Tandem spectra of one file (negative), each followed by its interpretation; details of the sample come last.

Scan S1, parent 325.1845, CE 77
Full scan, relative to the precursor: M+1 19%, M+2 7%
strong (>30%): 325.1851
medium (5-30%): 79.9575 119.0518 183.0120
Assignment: C18H29O3S-; most likely C18H30O3S as [M-H]-. No structure assigned. Class: Benzene and substituted derivatives. RT 1185 s.
Candidates for C18H30O3S [M-H]-, with the chance of each: 4-dodecan-3-ylbenzenesulfonic acid, CCCCCCCCCC(CC)c1ccc(S(=O)(=O)O)cc1 0.14; 2-dodecan-3-ylbenzenesulfonic acid, CCCCCCCCCC(CC)c1ccccc1S(=O)(=O)O 0.05; 4-dodecan-2-ylbenzenesulfonic acid, CCCCCCCCCCC(C)c1ccc(S(=O)(=O)O)cc1 0.05; something else 0.76
Peak formulas, by exact mass: m/z 325.1851 C18H29O3S- (precursor); m/z 183.0120 C8H7O3S-

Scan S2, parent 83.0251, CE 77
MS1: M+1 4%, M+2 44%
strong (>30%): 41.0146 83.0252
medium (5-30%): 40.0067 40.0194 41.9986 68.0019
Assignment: Ion formula C3H3N2O-; adduct and structure open. RT 1186 s.
Peak formulas, by exact mass: m/z 83.0252 C3H3N2O- (precursor); m/z 68.0019 C2N2O-•; m/z 41.9986 CNO-; m/z 40.0194 C2H2N-

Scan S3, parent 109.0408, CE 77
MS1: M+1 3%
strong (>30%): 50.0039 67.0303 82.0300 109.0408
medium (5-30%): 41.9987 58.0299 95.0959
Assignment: C5H5N2O-; most likely C5H6N2O as [M-H]-. No structure assigned. RT 1186 s.
Candidates for C5H6N2O [M-H]-, with the chance of each: N-[(Z)-2-cyanoethenyl]acetamide, CC(=O)NC=CC#N 0.31; N-(1-cyanoethenyl)acetamide, C=C(C#N)NC(C)=O 0.12; 1-Acetylimidazole, CC(=O)n1ccnc1 0.04; something else 0.53
Peak formulas, by exact mass: m/z 109.0408 C5H5N2O- (precursor); m/z 82.0300 C4H4NO-; m/z 67.0303 C3H3N2-; m/z 50.0039 C3N-; m/z 41.9987 CNO-

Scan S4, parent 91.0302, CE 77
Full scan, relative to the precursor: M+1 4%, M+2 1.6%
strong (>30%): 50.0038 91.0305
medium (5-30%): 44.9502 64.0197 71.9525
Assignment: C5H3N2-; most likely C5H4N2 as [M-H]-. No structure assigned. RT 1186 s.
Candidates for C5H4N2 [M-H]-, with the chance of each: Pyrrole-2-carbonitrile, N#Cc1ccc[nH]1 0.26; 1H-pyrrole-3-carbonitrile, N#Cc1cc[nH]c1 0.09; 5-azabicyclo[2.1.0]pent-1-ene-2-carbonitrile, N#CC1=C2NC2C1 0.03; something else 0.62
Peak formulas, by exact mass: m/z 91.0305 C5H3N2- (precursor); m/z 64.0197 C4H2N-; m/z 50.0038 C3N-

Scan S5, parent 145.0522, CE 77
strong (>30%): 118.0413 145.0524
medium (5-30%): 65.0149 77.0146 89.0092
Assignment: C7H5N4-; most likely C7H6N4 as [M-H]-. No structure assigned. RT 1187 s.
Peak formulas, by exact mass: m/z 145.0524 C7H5N4- (precursor); m/z 118.0413 C6H4N3-; m/z 77.0146 C4HN2-; m/z 65.0149 C3HN2-

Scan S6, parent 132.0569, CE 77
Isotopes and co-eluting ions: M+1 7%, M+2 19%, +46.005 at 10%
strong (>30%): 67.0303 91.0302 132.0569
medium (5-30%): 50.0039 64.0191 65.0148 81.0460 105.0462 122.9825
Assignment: C7H6N3-; most likely C7H7N3 as [M-H]-. No structure assigned. RT 1187 s.
Candidates for C7H7N3 [M-H]-, with the chance of each: imidazo[1,2-a]pyridin-5-amine, Nc1cccc2nccn12 0.09; 1-(1H-pyrrol-2-yl)imidazole, c1c[nH]c(-n2ccnc2)c1 0.08; 1-(1H-pyrrol-3-yl)imidazole, c1cn(-c2cc[nH]c2)cn1 0.03; something else 0.80
Peak formulas, by exact mass: m/z 132.0569 C7H6N3- (precursor); m/z 105.0462 C6H5N2-; m/z 91.0302 C5H3N2-; m/z 67.0303 C3H3N2-; m/z 65.0148 C3HN2-; m/z 64.0191 C4H2N-; m/z 50.0039 C3N-

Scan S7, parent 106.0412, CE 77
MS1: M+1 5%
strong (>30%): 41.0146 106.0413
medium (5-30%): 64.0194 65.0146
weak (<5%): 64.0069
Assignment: Ion formula C5H4N3-; adduct and structure open. RT 1187 s.
Peak formulas, by exact mass: m/z 106.0413 C5H4N3- (precursor); m/z 65.0146 C3HN2-; m/z 64.0194 C4H2N-

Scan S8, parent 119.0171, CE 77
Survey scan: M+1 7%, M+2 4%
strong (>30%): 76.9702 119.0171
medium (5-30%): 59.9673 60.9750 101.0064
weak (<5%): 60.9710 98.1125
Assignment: Tentative composition C4H7O2S-. Class: Sulfonyls. RT 1188 s.
Peak formulas, by exact mass: m/z 119.0171 C4H7O2S- (precursor); m/z 101.0064 C4H5OS-; m/z 76.9702 CHO2S-; m/z 60.9750 CHOS-

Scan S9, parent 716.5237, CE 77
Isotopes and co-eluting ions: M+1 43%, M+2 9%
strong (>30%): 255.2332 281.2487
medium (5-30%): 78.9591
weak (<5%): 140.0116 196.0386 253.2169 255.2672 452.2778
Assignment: [M-H]- of PE 16:0_18:1, C39H76NO8P (rule-based lipid annotation). RT 1188 s.
Peak formulas, by exact mass: m/z 281.2487 C18H33O2-; m/z 255.2332 C16H31O2-; m/z 253.2169 C16H29O2-; m/z 140.0116 C2H7NO4P-; m/z 78.9591 O3P-

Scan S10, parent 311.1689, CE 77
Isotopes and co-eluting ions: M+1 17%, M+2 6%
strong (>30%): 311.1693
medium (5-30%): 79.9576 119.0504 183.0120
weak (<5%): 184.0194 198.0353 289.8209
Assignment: C17H27O3S-; most likely C17H28O3S as [M-H]-. No structure assigned. Class: Benzene and substituted derivatives. RT 1189 s.
Candidates for C17H28O3S [M-H]-, with the chance of each: 4-undecan-3-ylbenzenesulfonic acid, CCCCCCCCC(CC)c1ccc(S(=O)(=O)O)cc1 0.14; 4-undecan-2-ylbenzenesulfonic acid, CCCCCCCCCC(C)c1ccc(S(=O)(=O)O)cc1 0.08; something else 0.78
Peak formulas, by exact mass: m/z 311.1693 C17H27O3S- (precursor); m/z 198.0353 C9H10O3S-•; m/z 184.0194 C8H8O3S-•; m/z 183.0120 C8H7O3S-; m/z 119.0504 C8H7O-

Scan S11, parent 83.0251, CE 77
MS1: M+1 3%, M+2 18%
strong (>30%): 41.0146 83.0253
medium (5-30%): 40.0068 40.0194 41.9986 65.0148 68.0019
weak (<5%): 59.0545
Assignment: Ion formula C3H3N2O-; adduct and structure open. RT 1189 s.
Peak formulas, by exact mass: m/z 83.0253 C3H3N2O- (precursor); m/z 68.0019 C2N2O-•; m/z 65.0148 C3HN2-; m/z 41.9986 CNO-; m/z 40.0194 C2H2N-

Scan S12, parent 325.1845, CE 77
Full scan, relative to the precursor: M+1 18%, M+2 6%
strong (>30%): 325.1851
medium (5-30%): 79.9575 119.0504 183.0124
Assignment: C18H29O3S-; most likely C18H30O3S as [M-H]-. No structure assigned. Class: Benzene and substituted derivatives. RT 1189 s.
Candidates for C18H30O3S [M-H]-, with the chance of each: 4-dodecan-3-ylbenzenesulfonic acid, CCCCCCCCCC(CC)c1ccc(S(=O)(=O)O)cc1 0.14; 2-dodecan-3-ylbenzenesulfonic acid, CCCCCCCCCC(CC)c1ccccc1S(=O)(=O)O 0.05; 4-dodecan-2-ylbenzenesulfonic acid, CCCCCCCCCCC(C)c1ccc(S(=O)(=O)O)cc1 0.05; something else 0.76
Peak formulas, by exact mass: m/z 325.1851 C18H29O3S- (precursor); m/z 183.0124 C8H7O3S-; m/z 119.0504 C8H7O-

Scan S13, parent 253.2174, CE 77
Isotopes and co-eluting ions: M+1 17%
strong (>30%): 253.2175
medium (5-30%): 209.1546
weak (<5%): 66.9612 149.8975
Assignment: Ion formula C16H29O2-; adduct and structure open. May be an in-source fragment. RT 1190 s.
Peak formulas, by exact mass: m/z 253.2175 C16H29O2- (precursor); m/z 209.1546 C13H21O2-

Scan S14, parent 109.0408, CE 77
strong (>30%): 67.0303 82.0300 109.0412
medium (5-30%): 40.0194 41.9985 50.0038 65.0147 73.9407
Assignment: C5H5N2O-; most likely C5H6N2O as [M-H]-. No structure assigned. RT 1190 s.
Candidates for C5H6N2O [M-H]-, with the chance of each: N-[(Z)-2-cyanoethenyl]acetamide, CC(=O)NC=CC#N 0.30; N-(1-cyanoethenyl)acetamide, C=C(C#N)NC(C)=O 0.08; something else 0.62
Peak formulas, by exact mass: m/z 109.0412 C5H5N2O- (precursor); m/z 82.0300 C4H4NO-; m/z 67.0303 C3H3N2-; m/z 65.0147 C3HN2-; m/z 50.0038 C3N-; m/z 41.9985 CNO-; m/z 40.0194 C2H2N-

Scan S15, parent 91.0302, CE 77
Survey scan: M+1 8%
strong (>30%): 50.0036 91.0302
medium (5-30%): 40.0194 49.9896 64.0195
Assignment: Ion formula C5H3N2-; adduct and structure open. RT 1190 s.
Peak formulas, by exact mass: m/z 91.0302 C5H3N2- (precursor); m/z 64.0195 C4H2N-; m/z 50.0036 C3N-

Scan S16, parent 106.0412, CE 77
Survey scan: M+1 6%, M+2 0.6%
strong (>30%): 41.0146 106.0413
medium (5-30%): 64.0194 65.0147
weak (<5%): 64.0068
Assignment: Ion formula C5H4N3-; adduct and structure open. RT 1191 s.
Peak formulas, by exact mass: m/z 106.0413 C5H4N3- (precursor); m/z 65.0147 C3HN2-; m/z 64.0194 C4H2N-

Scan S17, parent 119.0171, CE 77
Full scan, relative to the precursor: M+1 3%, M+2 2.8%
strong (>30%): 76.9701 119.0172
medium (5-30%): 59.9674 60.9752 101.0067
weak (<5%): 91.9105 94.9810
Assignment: Tentative composition C4H7O2S-. Class: Sulfonyls. RT 1191 s.
Peak formulas, by exact mass: m/z 119.0172 C4H7O2S- (precursor); m/z 101.0067 C4H5OS-; m/z 76.9701 CHO2S-; m/z 60.9752 CHOS-

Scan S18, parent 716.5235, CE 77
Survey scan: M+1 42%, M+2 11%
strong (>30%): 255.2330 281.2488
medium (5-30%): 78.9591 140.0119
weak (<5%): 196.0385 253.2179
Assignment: [M-H]- of PE 16:0_18:1, C39H76NO8P (rule-based lipid annotation). Chain lengths come from the fragments; sn-positions and double-bond positions are open. RT 1192 s.
Peak formulas, by exact mass: m/z 281.2488 C18H33O2-; m/z 255.2330 C16H31O2-; m/z 140.0119 C2H7NO4P-; m/z 78.9591 O3P-

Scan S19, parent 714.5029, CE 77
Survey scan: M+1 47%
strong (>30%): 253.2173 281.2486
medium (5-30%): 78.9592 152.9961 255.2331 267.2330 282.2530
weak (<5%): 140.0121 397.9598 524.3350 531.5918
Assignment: Not annotated. RT 1193 s.

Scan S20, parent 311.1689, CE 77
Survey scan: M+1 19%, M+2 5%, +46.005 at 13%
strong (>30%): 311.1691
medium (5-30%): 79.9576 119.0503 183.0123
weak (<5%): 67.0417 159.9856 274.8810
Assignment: C17H27O3S-; most likely C17H28O3S as [M-H]-. No structure assigned. Class: Benzene and substituted derivatives. RT 1193 s.
Candidates for C17H28O3S [M-H]-, with the chance of each: 4-undecan-3-ylbenzenesulfonic acid, CCCCCCCCC(CC)c1ccc(S(=O)(=O)O)cc1 0.14; 4-undecan-2-ylbenzenesulfonic acid, CCCCCCCCCC(C)c1ccc(S(=O)(=O)O)cc1 0.08; something else 0.78
Peak formulas, by exact mass: m/z 311.1691 C17H27O3S- (precursor); m/z 183.0123 C8H7O3S-; m/z 119.0503 C8H7O-

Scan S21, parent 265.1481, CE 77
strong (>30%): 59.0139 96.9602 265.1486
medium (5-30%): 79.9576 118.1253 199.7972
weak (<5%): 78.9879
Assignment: C12H25O4S-; most likely C12H26O4S as [M-H]-. No structure assigned. Class: Organic sulfuric acids and derivatives. RT 1193 s.
Candidates for C12H26O4S [M-H]-, with the chance of each: Dodecyl sulfate, CCCCCCCCCCCCOS(=O)(=O)O 0.26; something else 0.74
Peak formulas, by exact mass: m/z 265.1486 C12H25O4S- (precursor); m/z 96.9602 HO4S-; m/z 59.0139 C2H3O2-

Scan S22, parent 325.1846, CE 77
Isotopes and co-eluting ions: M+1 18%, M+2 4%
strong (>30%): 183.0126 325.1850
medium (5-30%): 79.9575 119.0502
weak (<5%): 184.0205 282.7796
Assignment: C18H29O3S-; most likely C18H30O3S as [M-H]-. No structure assigned. Class: Benzene and substituted derivatives. RT 1193 s.
Candidates for C18H30O3S [M-H]-, with the chance of each: 4-dodecan-3-ylbenzenesulfonic acid, CCCCCCCCCC(CC)c1ccc(S(=O)(=O)O)cc1 0.14; 2-dodecan-3-ylbenzenesulfonic acid, CCCCCCCCCC(CC)c1ccccc1S(=O)(=O)O 0.05; 4-dodecan-2-ylbenzenesulfonic acid, CCCCCCCCCCC(C)c1ccc(S(=O)(=O)O)cc1 0.05; something else 0.76
Peak formulas, by exact mass: m/z 325.1850 C18H29O3S- (precursor); m/z 184.0205 C8H8O3S-•; m/z 183.0126 C8H7O3S-; m/z 119.0502 C8H7O-

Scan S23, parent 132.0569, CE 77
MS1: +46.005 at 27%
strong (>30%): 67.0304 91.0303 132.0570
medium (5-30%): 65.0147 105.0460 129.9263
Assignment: C7H6N3-; most likely C7H7N3 as [M-H]-. No structure assigned. RT 1193 s.
Candidates for C7H7N3 [M-H]-, with the chance of each: imidazo[1,2-a]pyridin-5-amine, Nc1cccc2nccn12 0.09; 1-(1H-pyrrol-2-yl)imidazole, c1c[nH]c(-n2ccnc2)c1 0.08; 1-(1H-pyrrol-3-yl)imidazole, c1cn(-c2cc[nH]c2)cn1 0.03; something else 0.80
Peak formulas, by exact mass: m/z 132.0570 C7H6N3- (precursor); m/z 105.0460 C6H5N2-; m/z 91.0303 C5H3N2-; m/z 67.0304 C3H3N2-; m/z 65.0147 C3HN2-

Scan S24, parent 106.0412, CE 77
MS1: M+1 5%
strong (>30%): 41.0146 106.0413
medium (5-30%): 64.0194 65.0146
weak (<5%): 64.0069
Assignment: C5H4N3-; most likely C5H5N3 as [M-H]-. No structure assigned. RT 1194 s.
Candidates for C5H5N3 [M-H]-, with the chance of each: 5-ethynyl-1H-imidazol-2-amine, C#Cc1cnc(N)[nH]1 0.10; CC(CC#N)=NC#N (in silico) 0.04; something else 0.86
Peak formulas, by exact mass: m/z 106.0413 C5H4N3- (precursor); m/z 65.0146 C3HN2-; m/z 64.0194 C4H2N-

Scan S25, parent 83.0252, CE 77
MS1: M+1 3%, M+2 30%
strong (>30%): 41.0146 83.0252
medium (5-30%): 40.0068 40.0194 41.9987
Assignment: Ion formula C3H3N2O-; adduct and structure open. RT 1195 s.
Peak formulas, by exact mass: m/z 83.0252 C3H3N2O- (precursor); m/z 41.9987 CNO-; m/z 40.0194 C2H2N-

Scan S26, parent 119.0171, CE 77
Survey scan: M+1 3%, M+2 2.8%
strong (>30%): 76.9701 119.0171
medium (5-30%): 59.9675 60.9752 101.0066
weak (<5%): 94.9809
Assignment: Tentative composition C4H7O2S-. Class: Sulfonyls. RT 1195 s.
Peak formulas, by exact mass: m/z 119.0171 C4H7O2S- (precursor); m/z 101.0066 C4H5OS-; m/z 76.9701 CHO2S-; m/z 60.9752 CHOS-

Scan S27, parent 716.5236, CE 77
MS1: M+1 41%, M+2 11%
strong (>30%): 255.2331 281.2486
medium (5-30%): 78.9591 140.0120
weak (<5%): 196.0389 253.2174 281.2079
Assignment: Level 3: PE 16:0_18:1 | C39H76NO8P | [M-H]-. RT 1196 s.
Peak formulas, by exact mass: m/z 281.2486 C18H33O2-; m/z 255.2331 C16H31O2-; m/z 253.2174 C16H29O2-; m/z 140.0120 C2H7NO4P-; m/z 78.9591 O3P-

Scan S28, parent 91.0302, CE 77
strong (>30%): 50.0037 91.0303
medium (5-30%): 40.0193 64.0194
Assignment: Ion formula C5H3N2-; adduct and structure open. RT 1196 s.
Peak formulas, by exact mass: m/z 91.0303 C5H3N2- (precursor); m/z 64.0194 C4H2N-; m/z 50.0037 C3N-

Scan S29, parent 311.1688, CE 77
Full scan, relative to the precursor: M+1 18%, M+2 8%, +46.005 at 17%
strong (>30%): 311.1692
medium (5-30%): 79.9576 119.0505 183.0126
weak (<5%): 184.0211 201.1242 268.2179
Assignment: C17H27O3S-; most likely C17H28O3S as [M-H]-. No structure assigned. Class: Benzene and substituted derivatives. RT 1196 s.
Candidates for C17H28O3S [M-H]-, with the chance of each: 4-undecan-3-ylbenzenesulfonic acid, CCCCCCCCC(CC)c1ccc(S(=O)(=O)O)cc1 0.14; 4-undecan-2-ylbenzenesulfonic acid, CCCCCCCCCC(C)c1ccc(S(=O)(=O)O)cc1 0.08; something else 0.78
Peak formulas, by exact mass: m/z 311.1692 C17H27O3S- (precursor); m/z 183.0126 C8H7O3S-; m/z 119.0505 C8H7O-

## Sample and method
Sample origin: Escherichia coli
Instrument: Thermo Orbitrap Exploris 240
Preparation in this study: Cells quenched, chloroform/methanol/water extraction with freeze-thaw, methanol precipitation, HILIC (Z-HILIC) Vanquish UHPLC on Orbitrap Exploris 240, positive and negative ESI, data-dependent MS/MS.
Time: 2 h
Strain: clinical isolate
Dose: 4x MIC
Material: bacterial cell pellet
Study: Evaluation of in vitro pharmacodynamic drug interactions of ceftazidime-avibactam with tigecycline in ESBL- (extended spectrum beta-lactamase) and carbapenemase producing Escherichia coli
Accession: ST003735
